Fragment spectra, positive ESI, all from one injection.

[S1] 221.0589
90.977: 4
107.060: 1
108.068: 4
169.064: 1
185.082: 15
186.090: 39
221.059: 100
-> Likely formula C10H9ClN4 ([M+H]+, ion C10H10ClN4+). Retention 2.4 min.
Peaks:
185.082 C10H9N4+ (loss of HCl)
186.090 C10H10N4+•
221.059 precursor
Structure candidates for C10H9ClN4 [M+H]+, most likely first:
4-N-(6-chloropyridazin-3-yl)benzene-1,4-diamine, Nc1ccc(Nc2ccc(Cl)nn2)cc1 0.17
4-N-(5-chloropyrimidin-2-yl)benzene-1,4-diamine, Nc1ccc(Nc2ncc(Cl)cn2)cc1 0.04
Nc1ccc(Nc2nccc(Cl)n2)cc1 (in silico) 0.03
other 0.76

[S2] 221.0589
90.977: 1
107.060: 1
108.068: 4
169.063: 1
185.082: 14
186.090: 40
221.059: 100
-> Likely formula C10H9ClN4 ([M+H]+, ion C10H10ClN4+). Retention 3.8 min.
Peaks:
185.082 C10H9N4+ (loss of HCl)
186.090 C10H10N4+•
221.059 precursor
Structure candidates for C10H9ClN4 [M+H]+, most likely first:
4-N-(6-chloropyridazin-3-yl)benzene-1,4-diamine, Nc1ccc(Nc2ccc(Cl)nn2)cc1 0.15
4-N-(5-chloropyrimidin-2-yl)benzene-1,4-diamine, Nc1ccc(Nc2ncc(Cl)cn2)cc1 0.04
Nc1ccc(Nc2nccc(Cl)n2)cc1 (in silico) 0.03
other 0.78

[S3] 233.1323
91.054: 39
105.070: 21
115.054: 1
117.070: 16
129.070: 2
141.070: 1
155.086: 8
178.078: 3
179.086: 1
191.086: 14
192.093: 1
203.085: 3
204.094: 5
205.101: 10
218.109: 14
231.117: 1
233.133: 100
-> The ion is C18H17+. Retention 5.0 min.
Peaks:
91.054 C7H7+
105.070 C8H9+
117.070 C9H9+
129.070 C10H9+
155.086 C12H11+ (loss of C6H6)
191.086 C15H11+ (loss of C3H6)
203.085 C16H11+ (loss of C2H6)
204.094 C16H12+•
205.101 C16H13+ (loss of C2H4)
218.109 C17H14+•
233.133 precursor

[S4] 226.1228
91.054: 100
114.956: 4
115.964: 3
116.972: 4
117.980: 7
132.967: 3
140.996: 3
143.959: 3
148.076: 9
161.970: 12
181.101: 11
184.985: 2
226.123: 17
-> The ion is C15H16NO+. Likely class: Benzene and substituted derivatives. Retention 5.5 min.
Peaks:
91.054 C7H7+
148.076 C9H10NO+ (loss of C6H6)
181.101 C14H13+ (loss of CH3NO)
226.123 precursor

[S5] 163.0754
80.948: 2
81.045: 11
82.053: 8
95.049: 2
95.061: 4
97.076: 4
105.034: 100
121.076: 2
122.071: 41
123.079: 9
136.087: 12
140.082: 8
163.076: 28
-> The ion is C10H11O2+. Retention 6.0 min.
Peaks:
105.034 C7H5O+ (loss of C3H6O)
163.076 precursor
Structure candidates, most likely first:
Benzoylacetone, CC(=O)CC(=O)c1ccccc1 as [M+H]+ 0.30
3-hydroxypropyl benzoate, O=C(OCCCO)c1ccccc1 as [M+H-H2O]+ 0.15
Allyl benzoate, C=CCOC(=O)c1ccccc1 as [M+H]+ 0.07
other 0.48

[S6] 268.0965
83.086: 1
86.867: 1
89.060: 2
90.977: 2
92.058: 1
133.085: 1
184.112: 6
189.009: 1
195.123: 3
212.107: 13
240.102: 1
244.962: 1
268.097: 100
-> The ion is C16H14NO3+. Retention 6.0 min.
Peaks:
184.112 C13H14N+ (loss of C3O3)
212.107 C14H14NO+ (loss of C2O2)
240.102 C15H14NO2+ (loss of CO)
268.097 precursor
Structure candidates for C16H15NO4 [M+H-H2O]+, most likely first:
Coumarin 343, O=C(O)c1cc2cc3c4c(c2oc1=O)CCCN4CCC3 0.30
other 0.70

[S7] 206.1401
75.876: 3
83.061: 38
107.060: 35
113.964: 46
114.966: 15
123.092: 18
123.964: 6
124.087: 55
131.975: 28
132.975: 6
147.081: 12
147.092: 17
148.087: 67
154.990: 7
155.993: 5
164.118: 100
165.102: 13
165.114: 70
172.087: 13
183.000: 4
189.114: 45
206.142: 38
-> The ion is C10H16N5+. Retention 8.1 min.
Peaks:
83.061 C4H7N2+
107.060 C6H7N2+ (loss of C4H9N3)
123.092 C7H11N2+ (loss of C3H5N3)
124.087 C6H10N3+ (loss of C4H6N2)
147.092 C9H11N2+ (loss of CH5N3)
148.087 C8H10N3+ (loss of C2H6N2)
164.118 C9H14N3+ (loss of CH2N2)
165.114 C8H13N4+ (loss of C2H3N)
189.114 C10H13N4+ (loss of NH3)
206.142 precursor

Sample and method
Mass spectrometer: Q Exactive
Preparation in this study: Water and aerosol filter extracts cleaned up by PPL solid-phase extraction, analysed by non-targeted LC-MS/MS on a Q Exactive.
Run type: pooled QC
Project: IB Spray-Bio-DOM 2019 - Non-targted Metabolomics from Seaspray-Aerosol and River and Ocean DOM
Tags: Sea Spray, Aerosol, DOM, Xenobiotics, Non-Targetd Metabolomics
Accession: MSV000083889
